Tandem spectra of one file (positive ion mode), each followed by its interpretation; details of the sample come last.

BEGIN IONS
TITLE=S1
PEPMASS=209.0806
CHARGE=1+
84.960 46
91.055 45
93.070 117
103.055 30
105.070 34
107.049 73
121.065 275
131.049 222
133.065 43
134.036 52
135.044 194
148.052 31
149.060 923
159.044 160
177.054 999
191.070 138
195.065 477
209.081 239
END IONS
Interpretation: Ion formula C11H13O4+; adduct and structure open. It comes off at 1.6 min.
Annotated peaks: m/z 91.055 C7H7+ loss of C4H6O4; m/z 93.070 C7H9+ loss of C4H4O4; m/z 107.049 C7H7O+ loss of C4H6O3; m/z 121.065 C8H9O+ loss of C3H4O3; m/z 131.049 C9H7O+ loss of C2H6O3; m/z 133.065 C9H9O+ loss of C2H4O3; m/z 135.044 C8H7O2+ loss of C3H6O2; m/z 149.060 C9H9O2+ loss of C2H4O2; m/z 159.044 C10H7O2+ loss of CH6O2; m/z 177.054 C10H9O3+ loss of CH4O; m/z 191.070 C11H11O3+ loss of H2O; m/z 195.065 C10H11O4+ loss of CH2; m/z 209.081 precursor

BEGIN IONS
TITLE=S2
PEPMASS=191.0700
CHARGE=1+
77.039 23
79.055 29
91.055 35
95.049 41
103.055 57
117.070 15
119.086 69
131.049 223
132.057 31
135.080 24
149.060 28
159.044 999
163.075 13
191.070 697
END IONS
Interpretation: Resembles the [M+H-H2O]+ spectrum of Sinapyl alcohol (COc1cc(C=CCO)cc(OC)c1O, m/z 193.0859); the precursor differs by -H2. That gives C11H11O3+. The formula is firmer than the structure. It comes off at 1.6 min.
Annotated peaks: m/z 77.039 C6H5+ loss of C5H6O3; m/z 79.055 C6H7+ loss of C5H4O3; m/z 91.055 C7H7+ loss of C4H4O3; m/z 95.049 C6H7O+ loss of C5H4O2; m/z 103.055 C8H7+ loss of C3H4O3; m/z 117.070 C9H9+ loss of C2H2O3; m/z 119.086 C9H11+ loss of C2O3; m/z 131.049 C9H7O+ loss of C2H4O2; m/z 135.080 C9H11O+ loss of C2O2; m/z 149.060 C9H9O2+ loss of C2H2O; m/z 159.044 C10H7O2+ loss of CH4O; m/z 163.075 C10H11O2+ loss of CO; m/z 191.070 precursor

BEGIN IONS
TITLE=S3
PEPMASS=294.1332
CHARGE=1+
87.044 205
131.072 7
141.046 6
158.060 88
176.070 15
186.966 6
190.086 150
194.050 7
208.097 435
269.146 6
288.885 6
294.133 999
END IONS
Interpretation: Ion formula C15H20NO5+; adduct and structure open. It comes off at 1.4 min.
Annotated peaks: m/z 87.044 C4H7O2+; m/z 158.060 C10H8NO+ loss of C5H12O4; m/z 190.086 C11H12NO2+ loss of C4H8O3; m/z 208.097 C11H14NO3+ loss of C4H6O2; m/z 294.133 precursor

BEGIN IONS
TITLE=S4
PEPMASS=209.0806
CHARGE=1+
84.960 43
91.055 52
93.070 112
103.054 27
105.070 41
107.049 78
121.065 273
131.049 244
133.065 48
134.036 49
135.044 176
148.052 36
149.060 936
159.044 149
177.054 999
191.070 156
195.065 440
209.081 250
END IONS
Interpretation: Ion formula C11H13O4+; adduct and structure open. It comes off at 1.3 min.
Annotated peaks: m/z 91.055 C7H7+ loss of C4H6O4; m/z 93.070 C7H9+ loss of C4H4O4; m/z 105.070 C8H9+ loss of C3H4O4; m/z 107.049 C7H7O+ loss of C4H6O3; m/z 121.065 C8H9O+ loss of C3H4O3; m/z 131.049 C9H7O+ loss of C2H6O3; m/z 133.065 C9H9O+ loss of C2H4O3; m/z 135.044 C8H7O2+ loss of C3H6O2; m/z 149.060 C9H9O2+ loss of C2H4O2; m/z 159.044 C10H7O2+ loss of CH6O2; m/z 177.054 C10H9O3+ loss of CH4O; m/z 191.070 C11H11O3+ loss of H2O; m/z 195.065 C10H11O4+ loss of CH2; m/z 209.081 precursor

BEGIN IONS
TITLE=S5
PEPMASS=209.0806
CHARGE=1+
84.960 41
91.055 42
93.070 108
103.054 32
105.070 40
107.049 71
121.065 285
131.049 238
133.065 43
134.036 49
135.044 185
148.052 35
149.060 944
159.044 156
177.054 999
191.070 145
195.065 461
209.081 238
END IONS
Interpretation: Ion formula C11H13O4+; adduct and structure open. It comes off at 1.7 min.
Annotated peaks: m/z 91.055 C7H7+ loss of C4H6O4; m/z 93.070 C7H9+ loss of C4H4O4; m/z 107.049 C7H7O+ loss of C4H6O3; m/z 121.065 C8H9O+ loss of C3H4O3; m/z 131.049 C9H7O+ loss of C2H6O3; m/z 133.065 C9H9O+ loss of C2H4O3; m/z 135.044 C8H7O2+ loss of C3H6O2; m/z 149.060 C9H9O2+ loss of C2H4O2; m/z 159.044 C10H7O2+ loss of CH6O2; m/z 177.054 C10H9O3+ loss of CH4O; m/z 191.070 C11H11O3+ loss of H2O; m/z 195.065 C10H11O4+ loss of CH2; m/z 209.081 precursor

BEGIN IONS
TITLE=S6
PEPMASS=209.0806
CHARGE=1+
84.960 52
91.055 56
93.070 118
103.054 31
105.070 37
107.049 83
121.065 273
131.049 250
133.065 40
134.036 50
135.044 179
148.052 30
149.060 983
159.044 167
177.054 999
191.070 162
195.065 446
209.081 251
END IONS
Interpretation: Ion formula C11H13O4+; adduct and structure open. It comes off at 1.1 min.
Annotated peaks: m/z 91.055 C7H7+ loss of C4H6O4; m/z 93.070 C7H9+ loss of C4H4O4; m/z 107.049 C7H7O+ loss of C4H6O3; m/z 121.065 C8H9O+ loss of C3H4O3; m/z 131.049 C9H7O+ loss of C2H6O3; m/z 133.065 C9H9O+ loss of C2H4O3; m/z 135.044 C8H7O2+ loss of C3H6O2; m/z 149.060 C9H9O2+ loss of C2H4O2; m/z 159.044 C10H7O2+ loss of CH6O2; m/z 177.054 C10H9O3+ loss of CH4O; m/z 191.070 C11H11O3+ loss of H2O; m/z 195.065 C10H11O4+ loss of CH2; m/z 209.081 precursor

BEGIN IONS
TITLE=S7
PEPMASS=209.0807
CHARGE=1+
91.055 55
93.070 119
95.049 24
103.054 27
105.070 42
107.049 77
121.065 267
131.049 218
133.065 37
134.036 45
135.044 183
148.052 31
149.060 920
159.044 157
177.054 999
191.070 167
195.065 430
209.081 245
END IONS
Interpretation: Ion formula C11H13O4+; adduct and structure open. It comes off at 0.9 min.
Annotated peaks: m/z 91.055 C7H7+ loss of C4H6O4; m/z 93.070 C7H9+ loss of C4H4O4; m/z 105.070 C8H9+ loss of C3H4O4; m/z 107.049 C7H7O+ loss of C4H6O3; m/z 121.065 C8H9O+ loss of C3H4O3; m/z 131.049 C9H7O+ loss of C2H6O3; m/z 135.044 C8H7O2+ loss of C3H6O2; m/z 149.060 C9H9O2+ loss of C2H4O2; m/z 159.044 C10H7O2+ loss of CH6O2; m/z 177.054 C10H9O3+ loss of CH4O; m/z 191.070 C11H11O3+ loss of H2O; m/z 195.065 C10H11O4+ loss of CH2; m/z 209.081 precursor

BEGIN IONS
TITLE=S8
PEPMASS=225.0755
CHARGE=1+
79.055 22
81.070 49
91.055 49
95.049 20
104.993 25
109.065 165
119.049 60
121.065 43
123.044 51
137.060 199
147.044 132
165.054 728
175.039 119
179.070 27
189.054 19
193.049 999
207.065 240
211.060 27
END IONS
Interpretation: Ion C11H13O5+, likely [M+H]+ of C11H12O5; structure open. It comes off at 1.6 min.
Annotated peaks: m/z 81.070 C6H9+ loss of C5H4O5; m/z 91.055 C7H7+ loss of C4H6O5; m/z 109.065 C7H9O+ loss of C4H4O4; m/z 119.049 C8H7O+ loss of C3H6O4; m/z 121.065 C8H9O+ loss of C3H4O4; m/z 123.044 C7H7O2+ loss of C4H6O3; m/z 137.060 C8H9O2+ loss of C3H4O3; m/z 147.044 C9H7O2+ loss of C2H6O3; m/z 165.054 C9H9O3+ loss of C2H4O2; m/z 175.039 C10H7O3+ loss of CH6O2; m/z 193.049 C10H9O4+ loss of CH4O; m/z 207.065 C11H11O4+ loss of H2O
Possible structures for C11H12O5 [M+H]+ (probability): COC1OC(=O)c2c(O)c(C)c(O)c(C)c21 (in silico) 0.07; COC(=O)C1=COC2OCC34OC3CC1C24 0.06; COC(=O)c1c(C)cc(=O)c(O)c(O)c1C 0.04; something else 0.83

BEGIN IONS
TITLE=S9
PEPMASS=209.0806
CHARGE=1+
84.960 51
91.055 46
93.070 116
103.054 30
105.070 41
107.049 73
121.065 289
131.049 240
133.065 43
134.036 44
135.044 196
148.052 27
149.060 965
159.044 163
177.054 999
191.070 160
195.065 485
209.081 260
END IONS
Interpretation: Ion formula C11H13O4+; adduct and structure open. It comes off at 1.2 min.
Annotated peaks: m/z 91.055 C7H7+ loss of C4H6O4; m/z 93.070 C7H9+ loss of C4H4O4; m/z 105.070 C8H9+ loss of C3H4O4; m/z 107.049 C7H7O+ loss of C4H6O3; m/z 121.065 C8H9O+ loss of C3H4O3; m/z 131.049 C9H7O+ loss of C2H6O3; m/z 133.065 C9H9O+ loss of C2H4O3; m/z 135.044 C8H7O2+ loss of C3H6O2; m/z 149.060 C9H9O2+ loss of C2H4O2; m/z 159.044 C10H7O2+ loss of CH6O2; m/z 177.054 C10H9O3+ loss of CH4O; m/z 191.070 C11H11O3+ loss of H2O; m/z 195.065 C10H11O4+ loss of CH2; m/z 209.081 precursor

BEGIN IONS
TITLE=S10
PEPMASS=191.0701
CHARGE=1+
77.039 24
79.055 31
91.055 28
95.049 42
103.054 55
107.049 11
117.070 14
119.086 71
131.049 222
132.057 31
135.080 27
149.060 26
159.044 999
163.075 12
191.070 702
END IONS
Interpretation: Level 3: related to the [M+H-H2O]+ ion of Sinapyl alcohol, COc1cc(C=CCO)cc(OC)c1O, with -H2 (-2.0157 Da). That gives C11H11O3+. The scaffold is a hypothesis. It comes off at 1.5 min.
Annotated peaks: m/z 77.039 C6H5+ loss of C5H6O3; m/z 79.055 C6H7+ loss of C5H4O3; m/z 91.055 C7H7+ loss of C4H4O3; m/z 95.049 C6H7O+ loss of C5H4O2; m/z 103.054 C8H7+ loss of C3H4O3; m/z 107.049 C7H7O+ loss of C4H4O2; m/z 117.070 C9H9+ loss of C2H2O3; m/z 119.086 C9H11+ loss of C2O3; m/z 131.049 C9H7O+ loss of C2H4O2; m/z 135.080 C9H11O+ loss of C2O2; m/z 149.060 C9H9O2+ loss of C2H2O; m/z 159.044 C10H7O2+ loss of CH4O; m/z 163.075 C10H11O2+ loss of CO; m/z 191.070 precursor

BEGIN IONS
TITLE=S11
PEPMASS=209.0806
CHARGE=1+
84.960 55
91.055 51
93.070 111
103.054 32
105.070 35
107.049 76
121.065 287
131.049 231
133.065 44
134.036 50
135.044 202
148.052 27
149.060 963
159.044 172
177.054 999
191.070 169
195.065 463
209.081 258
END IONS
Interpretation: Ion formula C11H13O4+; adduct and structure open. It comes off at 1.0 min.
Annotated peaks: m/z 91.055 C7H7+ loss of C4H6O4; m/z 93.070 C7H9+ loss of C4H4O4; m/z 107.049 C7H7O+ loss of C4H6O3; m/z 121.065 C8H9O+ loss of C3H4O3; m/z 131.049 C9H7O+ loss of C2H6O3; m/z 133.065 C9H9O+ loss of C2H4O3; m/z 135.044 C8H7O2+ loss of C3H6O2; m/z 149.060 C9H9O2+ loss of C2H4O2; m/z 159.044 C10H7O2+ loss of CH6O2; m/z 177.054 C10H9O3+ loss of CH4O; m/z 191.070 C11H11O3+ loss of H2O; m/z 195.065 C10H11O4+ loss of CH2; m/z 209.081 precursor

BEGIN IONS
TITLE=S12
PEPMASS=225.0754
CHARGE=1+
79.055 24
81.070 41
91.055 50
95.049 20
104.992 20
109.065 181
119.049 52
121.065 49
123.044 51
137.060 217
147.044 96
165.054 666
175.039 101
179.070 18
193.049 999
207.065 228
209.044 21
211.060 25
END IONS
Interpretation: Ion C11H13O5+, likely [M+H]+ of C11H12O5; structure open. It comes off at 1.7 min.
Annotated peaks: m/z 81.070 C6H9+ loss of C5H4O5; m/z 91.055 C7H7+ loss of C4H6O5; m/z 109.065 C7H9O+ loss of C4H4O4; m/z 119.049 C8H7O+ loss of C3H6O4; m/z 121.065 C8H9O+ loss of C3H4O4; m/z 123.044 C7H7O2+ loss of C4H6O3; m/z 137.060 C8H9O2+ loss of C3H4O3; m/z 147.044 C9H7O2+ loss of C2H6O3; m/z 165.054 C9H9O3+ loss of C2H4O2; m/z 175.039 C10H7O3+ loss of CH6O2; m/z 193.049 C10H9O4+ loss of CH4O; m/z 207.065 C11H11O4+ loss of H2O
Possible structures for C11H12O5 [M+H]+ (probability): COC1OC(=O)c2c(O)c(C)c(O)c(C)c21 (in silico) 0.07; COC(=O)C1=COC2OCC34OC3CC1C24 0.06; COC(=O)c1c(C)cc(=O)c(O)c(O)c1C 0.04; something else 0.83

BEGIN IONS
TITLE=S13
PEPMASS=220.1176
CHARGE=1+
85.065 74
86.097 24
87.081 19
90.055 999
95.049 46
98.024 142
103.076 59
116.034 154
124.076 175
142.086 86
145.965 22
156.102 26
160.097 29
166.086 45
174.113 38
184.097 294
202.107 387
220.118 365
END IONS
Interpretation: Level 2: pantothenic acid | C9H17NO5 | [M+H]+ | CC(C)(CO)C(O)C(=O)NCCC(=O)O. (Organic oxygen compounds / Organooxygen compounds). It comes off at 1.5 min.
Annotated peaks: m/z 85.065 C5H9O+ loss of C4H9NO4; m/z 86.097 C5H12N+ loss of C4H6O5; m/z 87.081 C5H11O+ loss of C4H7NO4; m/z 90.055 C3H8NO2+ loss of C6H10O3; m/z 95.049 C6H7O+ loss of C3H11NO4; m/z 98.024 C4H4NO2+ loss of C5H14O3; m/z 103.076 C5H11O2+ from *C(O)C(C)(C)CO; m/z 116.034 C4H6NO3+ from *C(=O)NCCC(=O)O; m/z 124.076 C7H10NO+ loss of C2H8O4; m/z 142.086 C7H12NO2+ loss of C2H6O3; m/z 156.102 C8H14NO2+ loss of CH2O2 + H2O; m/z 160.097 C7H14NO3+ from *CNC(=O)C(O)C(C)(C)CO; m/z 166.086 C9H12NO2+ loss of 3 H2O; m/z 174.113 C8H16NO3+ loss of CH2O2; m/z 184.097 C9H14NO3+ loss of 2 H2O; m/z 202.107 C9H16NO4+ loss of H2O; m/z 220.118 precursor

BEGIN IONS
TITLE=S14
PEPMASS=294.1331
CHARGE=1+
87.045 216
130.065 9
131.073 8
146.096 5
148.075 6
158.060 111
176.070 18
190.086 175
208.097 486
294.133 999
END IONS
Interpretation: Ion formula C15H20NO5+; adduct and structure open. It comes off at 1.3 min.
Annotated peaks: m/z 87.045 C4H7O2+; m/z 158.060 C10H8NO+ loss of C5H12O4; m/z 190.086 C11H12NO2+ loss of C4H8O3; m/z 208.097 C11H14NO3+ loss of C4H6O2; m/z 294.133 precursor

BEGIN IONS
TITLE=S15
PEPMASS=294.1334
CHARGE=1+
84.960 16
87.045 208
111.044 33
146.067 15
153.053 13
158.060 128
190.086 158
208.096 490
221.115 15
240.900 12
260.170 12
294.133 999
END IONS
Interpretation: Ion formula C15H20NO5+; adduct and structure open. It comes off at 1.2 min.
Annotated peaks: m/z 87.045 C4H7O2+; m/z 111.044 C6H7O2+ loss of C9H13NO3; m/z 158.060 C10H8NO+ loss of C5H12O4; m/z 190.086 C11H12NO2+ loss of C4H8O3; m/z 208.096 C11H14NO3+ loss of C4H6O2; m/z 294.133 precursor

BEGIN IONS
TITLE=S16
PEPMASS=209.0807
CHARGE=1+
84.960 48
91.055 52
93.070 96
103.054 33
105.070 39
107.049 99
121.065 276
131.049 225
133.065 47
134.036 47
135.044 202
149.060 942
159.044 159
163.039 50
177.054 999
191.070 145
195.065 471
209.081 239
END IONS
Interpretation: Ion formula C11H13O4+; adduct and structure open. It comes off at 1.5 min.
Annotated peaks: m/z 91.055 C7H7+ loss of C4H6O4; m/z 93.070 C7H9+ loss of C4H4O4; m/z 107.049 C7H7O+ loss of C4H6O3; m/z 121.065 C8H9O+ loss of C3H4O3; m/z 131.049 C9H7O+ loss of C2H6O3; m/z 133.065 C9H9O+ loss of C2H4O3; m/z 135.044 C8H7O2+ loss of C3H6O2; m/z 149.060 C9H9O2+ loss of C2H4O2; m/z 159.044 C10H7O2+ loss of CH6O2; m/z 163.039 C9H7O3+ loss of C2H6O; m/z 177.054 C10H9O3+ loss of CH4O; m/z 191.070 C11H11O3+ loss of H2O; m/z 195.065 C10H11O4+ loss of CH2; m/z 209.081 precursor

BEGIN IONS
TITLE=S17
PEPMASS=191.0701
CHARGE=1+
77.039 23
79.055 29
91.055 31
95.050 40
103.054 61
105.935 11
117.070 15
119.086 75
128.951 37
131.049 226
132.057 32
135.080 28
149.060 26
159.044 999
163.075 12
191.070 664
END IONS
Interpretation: Ion formula C11H11O3+; adduct and structure open. It comes off at 0.9 min.
Annotated peaks: m/z 103.054 C8H7+ loss of C3H4O3; m/z 119.086 C9H11+ loss of C2O3; m/z 131.049 C9H7O+ loss of C2H4O2; m/z 159.044 C10H7O2+ loss of CH4O; m/z 191.070 precursor

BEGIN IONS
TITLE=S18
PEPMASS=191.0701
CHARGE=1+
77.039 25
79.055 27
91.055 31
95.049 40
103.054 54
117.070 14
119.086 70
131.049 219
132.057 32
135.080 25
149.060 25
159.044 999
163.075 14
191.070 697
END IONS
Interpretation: Level 3: related to the [M+H-H2O]+ ion of Sinapyl alcohol, COc1cc(C=CCO)cc(OC)c1O, with -H2 (-2.0157 Da). That gives C11H11O3+. Treat the relationship as a lead only. It comes off at 1.2 min.
Annotated peaks: m/z 77.039 C6H5+ loss of C5H6O3; m/z 79.055 C6H7+ loss of C5H4O3; m/z 91.055 C7H7+ loss of C4H4O3; m/z 95.049 C6H7O+ loss of C5H4O2; m/z 103.054 C8H7+ loss of C3H4O3; m/z 117.070 C9H9+ loss of C2H2O3; m/z 119.086 C9H11+ loss of C2O3; m/z 131.049 C9H7O+ loss of C2H4O2; m/z 135.080 C9H11O+ loss of C2O2; m/z 149.060 C9H9O2+ loss of C2H2O; m/z 159.044 C10H7O2+ loss of CH4O; m/z 163.075 C10H11O2+ loss of CO; m/z 191.070 precursor

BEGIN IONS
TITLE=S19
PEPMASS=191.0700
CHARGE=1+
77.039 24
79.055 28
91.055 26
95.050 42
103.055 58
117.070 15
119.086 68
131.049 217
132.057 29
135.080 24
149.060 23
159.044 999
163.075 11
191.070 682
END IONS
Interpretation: Level 3: related to the [M+H-H2O]+ ion of Sinapyl alcohol, COc1cc(C=CCO)cc(OC)c1O, with -H2 (-2.0157 Da). Ion formula C11H11O3+. Treat the relationship as a lead only. It comes off at 1.6 min.
Annotated peaks: m/z 77.039 C6H5+ loss of C5H6O3; m/z 79.055 C6H7+ loss of C5H4O3; m/z 91.055 C7H7+ loss of C4H4O3; m/z 95.050 C6H7O+ loss of C5H4O2; m/z 103.055 C8H7+ loss of C3H4O3; m/z 117.070 C9H9+ loss of C2H2O3; m/z 119.086 C9H11+ loss of C2O3; m/z 131.049 C9H7O+ loss of C2H4O2; m/z 135.080 C9H11O+ loss of C2O2; m/z 149.060 C9H9O2+ loss of C2H2O; m/z 159.044 C10H7O2+ loss of CH4O; m/z 163.075 C10H11O2+ loss of CO; m/z 191.070 precursor

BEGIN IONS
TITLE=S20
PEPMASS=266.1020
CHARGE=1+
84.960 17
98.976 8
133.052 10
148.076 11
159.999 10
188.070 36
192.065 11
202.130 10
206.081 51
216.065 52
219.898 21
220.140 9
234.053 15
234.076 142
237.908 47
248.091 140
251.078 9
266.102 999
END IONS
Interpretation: Ion formula C13H16NO5+; adduct and structure open. It comes off at 1.2 min.
Annotated peaks: m/z 148.076 C9H10NO+ loss of C4H6O4; m/z 188.070 C11H10NO2+ loss of C2H6O3; m/z 192.065 C10H10NO3+ loss of C3H6O2; m/z 206.081 C11H12NO3+ loss of C2H4O2; m/z 216.065 C12H10NO3+ loss of CH6O2; m/z 234.053 C12H10O5+•; m/z 234.076 C12H12NO4+ loss of CH4O; m/z 248.091 C13H14NO4+ loss of H2O; m/z 266.102 precursor

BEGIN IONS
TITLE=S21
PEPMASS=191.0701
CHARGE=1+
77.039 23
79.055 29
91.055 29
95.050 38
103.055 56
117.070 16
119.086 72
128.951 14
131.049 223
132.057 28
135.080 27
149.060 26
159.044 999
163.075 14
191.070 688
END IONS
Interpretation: Ion formula C11H11O3+; adduct and structure open. It comes off at 1.0 min.
Annotated peaks: m/z 103.055 C8H7+ loss of C3H4O3; m/z 119.086 C9H11+ loss of C2O3; m/z 131.049 C9H7O+ loss of C2H4O2; m/z 159.044 C10H7O2+ loss of CH4O; m/z 191.070 precursor

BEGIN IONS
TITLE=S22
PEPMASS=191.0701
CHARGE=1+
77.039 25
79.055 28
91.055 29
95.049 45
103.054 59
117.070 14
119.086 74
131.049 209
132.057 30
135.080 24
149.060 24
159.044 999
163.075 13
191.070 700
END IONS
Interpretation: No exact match. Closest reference: Sinapyl alcohol, COc1cc(C=CCO)cc(OC)c1O ([M+H-H2O]+ 193.0859), shifted by -2.0157 (-H2). Ion formula C11H11O3+. The link is tentative. It comes off at 1.0 min.
Annotated peaks: m/z 77.039 C6H5+ loss of C5H6O3; m/z 79.055 C6H7+ loss of C5H4O3; m/z 91.055 C7H7+ loss of C4H4O3; m/z 95.049 C6H7O+ loss of C5H4O2; m/z 103.054 C8H7+ loss of C3H4O3; m/z 117.070 C9H9+ loss of C2H2O3; m/z 119.086 C9H11+ loss of C2O3; m/z 131.049 C9H7O+ loss of C2H4O2; m/z 135.080 C9H11O+ loss of C2O2; m/z 149.060 C9H9O2+ loss of C2H2O; m/z 159.044 C10H7O2+ loss of CH4O; m/z 163.075 C10H11O2+ loss of CO; m/z 191.070 precursor

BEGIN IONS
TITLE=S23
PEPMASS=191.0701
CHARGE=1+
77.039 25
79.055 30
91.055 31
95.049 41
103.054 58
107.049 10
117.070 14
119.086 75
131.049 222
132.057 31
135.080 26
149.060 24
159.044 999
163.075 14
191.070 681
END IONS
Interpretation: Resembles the [M+H-H2O]+ spectrum of Sinapyl alcohol (COc1cc(C=CCO)cc(OC)c1O, m/z 193.0859); the precursor differs by -H2. That gives C11H11O3+. The formula is firmer than the structure. It comes off at 1.1 min.
Annotated peaks: m/z 77.039 C6H5+ loss of C5H6O3; m/z 79.055 C6H7+ loss of C5H4O3; m/z 91.055 C7H7+ loss of C4H4O3; m/z 95.049 C6H7O+ loss of C5H4O2; m/z 103.054 C8H7+ loss of C3H4O3; m/z 107.049 C7H7O+ loss of C4H4O2; m/z 117.070 C9H9+ loss of C2H2O3; m/z 119.086 C9H11+ loss of C2O3; m/z 131.049 C9H7O+ loss of C2H4O2; m/z 135.080 C9H11O+ loss of C2O2; m/z 149.060 C9H9O2+ loss of C2H2O; m/z 159.044 C10H7O2+ loss of CH4O; m/z 163.075 C10H11O2+ loss of CO; m/z 191.070 precursor

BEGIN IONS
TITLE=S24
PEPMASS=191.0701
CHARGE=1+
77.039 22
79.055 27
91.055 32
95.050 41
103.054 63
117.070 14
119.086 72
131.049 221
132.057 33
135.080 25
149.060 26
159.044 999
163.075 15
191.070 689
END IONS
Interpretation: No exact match. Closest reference: Sinapyl alcohol, COc1cc(C=CCO)cc(OC)c1O ([M+H-H2O]+ 193.0859), shifted by -2.0157 (-H2). Ion formula C11H11O3+. Treat the relationship as a lead only. It comes off at 1.4 min.
Annotated peaks: m/z 77.039 C6H5+ loss of C5H6O3; m/z 79.055 C6H7+ loss of C5H4O3; m/z 91.055 C7H7+ loss of C4H4O3; m/z 95.050 C6H7O+ loss of C5H4O2; m/z 103.054 C8H7+ loss of C3H4O3; m/z 117.070 C9H9+ loss of C2H2O3; m/z 119.086 C9H11+ loss of C2O3; m/z 131.049 C9H7O+ loss of C2H4O2; m/z 135.080 C9H11O+ loss of C2O2; m/z 149.060 C9H9O2+ loss of C2H2O; m/z 159.044 C10H7O2+ loss of CH4O; m/z 163.075 C10H11O2+ loss of CO; m/z 191.070 precursor

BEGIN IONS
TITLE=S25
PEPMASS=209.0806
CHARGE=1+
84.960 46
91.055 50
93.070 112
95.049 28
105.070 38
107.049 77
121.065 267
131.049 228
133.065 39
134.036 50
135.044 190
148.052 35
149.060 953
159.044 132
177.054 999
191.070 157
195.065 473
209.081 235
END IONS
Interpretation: Ion formula C11H13O4+; adduct and structure open. It comes off at 1.4 min.
Annotated peaks: m/z 91.055 C7H7+ loss of C4H6O4; m/z 93.070 C7H9+ loss of C4H4O4; m/z 107.049 C7H7O+ loss of C4H6O3; m/z 121.065 C8H9O+ loss of C3H4O3; m/z 131.049 C9H7O+ loss of C2H6O3; m/z 135.044 C8H7O2+ loss of C3H6O2; m/z 149.060 C9H9O2+ loss of C2H4O2; m/z 159.044 C10H7O2+ loss of CH6O2; m/z 177.054 C10H9O3+ loss of CH4O; m/z 191.070 C11H11O3+ loss of H2O; m/z 195.065 C10H11O4+ loss of CH2; m/z 209.081 precursor

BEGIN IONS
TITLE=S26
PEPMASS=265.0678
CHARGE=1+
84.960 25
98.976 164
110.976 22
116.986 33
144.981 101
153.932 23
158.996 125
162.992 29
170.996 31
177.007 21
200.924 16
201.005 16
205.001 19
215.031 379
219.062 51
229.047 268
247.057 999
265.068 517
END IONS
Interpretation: Ion C11H14NaO6+, likely [M+Na]+ of C11H14O6; structure open. It comes off at 1.7 min.
Annotated peaks: m/z 219.062 C10H12NaO4+ loss of CH2O2; m/z 247.057 C11H12NaO5+ loss of H2O; m/z 265.068 precursor
Possible structures for C11H14O6 [M+Na]+ (probability): COC(=O)C1=COC(O)C2C(C)=CC(O)C12O 0.11; COC(=O)C1=COC(O)C2C1C=CC2(O)CO 0.06; COC(=O)C1=COC(O)=C2C(C)(O)CCC12O 0.04; COC(=O)C1=COC(O)C2C(CO)=CCC12O (in silico) 0.04; something else 0.75

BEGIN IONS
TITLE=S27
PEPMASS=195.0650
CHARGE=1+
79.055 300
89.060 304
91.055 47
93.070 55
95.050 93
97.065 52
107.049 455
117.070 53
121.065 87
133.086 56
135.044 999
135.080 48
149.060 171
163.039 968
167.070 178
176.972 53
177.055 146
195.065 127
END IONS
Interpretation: Level 3: related to the [M+H-H2O]+ ion of Vanylglycol, COc1cc(C(O)CO)ccc1O, with +CO (+27.9949 Da). That gives C10H11O4+. The scaffold is a hypothesis. May be an in-source fragment of S25. It comes off at 1.4 min.
Annotated peaks: m/z 79.055 C6H7+ loss of C4H4O4; m/z 91.055 C7H7+ loss of C3H4O4; m/z 95.050 C6H7O+ loss of C4H4O3; m/z 107.049 C7H7O+ loss of C3H4O3; m/z 121.065 C8H9O+ loss of C2H2O3; m/z 135.044 C8H7O2+ loss of C2H4O2; m/z 149.060 C9H9O2+ loss of CH2O2; m/z 163.039 C9H7O3+ loss of CH4O; m/z 167.070 C9H11O3+ loss of CO; m/z 177.055 C10H9O3+ loss of H2O; m/z 195.065 precursor

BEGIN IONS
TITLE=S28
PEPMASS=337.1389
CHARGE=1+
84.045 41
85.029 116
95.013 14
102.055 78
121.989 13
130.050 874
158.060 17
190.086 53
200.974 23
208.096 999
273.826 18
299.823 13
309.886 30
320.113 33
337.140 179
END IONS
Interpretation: Tentative composition C16H21N2O6+. Likely class: Carboxylic acids and derivatives. It comes off at 1.2 min.
Annotated peaks: m/z 84.045 C4H6NO+; m/z 85.029 C4H5O2+; m/z 102.055 C4H8NO2+; m/z 130.050 C5H8NO3+; m/z 190.086 C11H12NO2+ loss of C5H9NO4; m/z 208.096 C11H14NO3+ loss of C5H7NO3; m/z 337.140 precursor

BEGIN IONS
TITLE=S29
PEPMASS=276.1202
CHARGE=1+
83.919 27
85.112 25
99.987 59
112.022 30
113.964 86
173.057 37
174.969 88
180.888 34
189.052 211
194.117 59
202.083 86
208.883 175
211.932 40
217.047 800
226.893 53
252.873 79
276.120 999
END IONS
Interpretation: Ion C13H19NNaO4+, likely [M+Na]+ of C13H19NO4; structure open. Likely class: Carboxylic acids and derivatives. It comes off at 1.1 min.
Annotated peaks: m/z 173.057 C9H10NaO2+ loss of C4H9NO2; m/z 189.052 C9H10NaO3+ loss of C4H9NO; m/z 194.117 C11H16NO2+ loss of C2H3NaO2; m/z 217.047 C10H10NaO4+ loss of C3H9N; m/z 276.120 precursor
Possible structures for C13H19NO4 [M+Na]+ (probability): COc1cc(CC(C(=O)[O-])[N+](C)(C)C)ccc1O (in silico) 0.11; COc1ccc(CC(C(=O)[O-])[N+](C)(C)C)cc1O (in silico) 0.07; something else 0.82

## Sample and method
Species: Stachytarpheta cayennensis
Instrument: Q Exactive
Preparation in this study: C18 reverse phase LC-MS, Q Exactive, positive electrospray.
Extract: methanol-water (4:1)
Latitude and longitude as deposited: 21.59 N, 157.96 W
Material: plant
Method: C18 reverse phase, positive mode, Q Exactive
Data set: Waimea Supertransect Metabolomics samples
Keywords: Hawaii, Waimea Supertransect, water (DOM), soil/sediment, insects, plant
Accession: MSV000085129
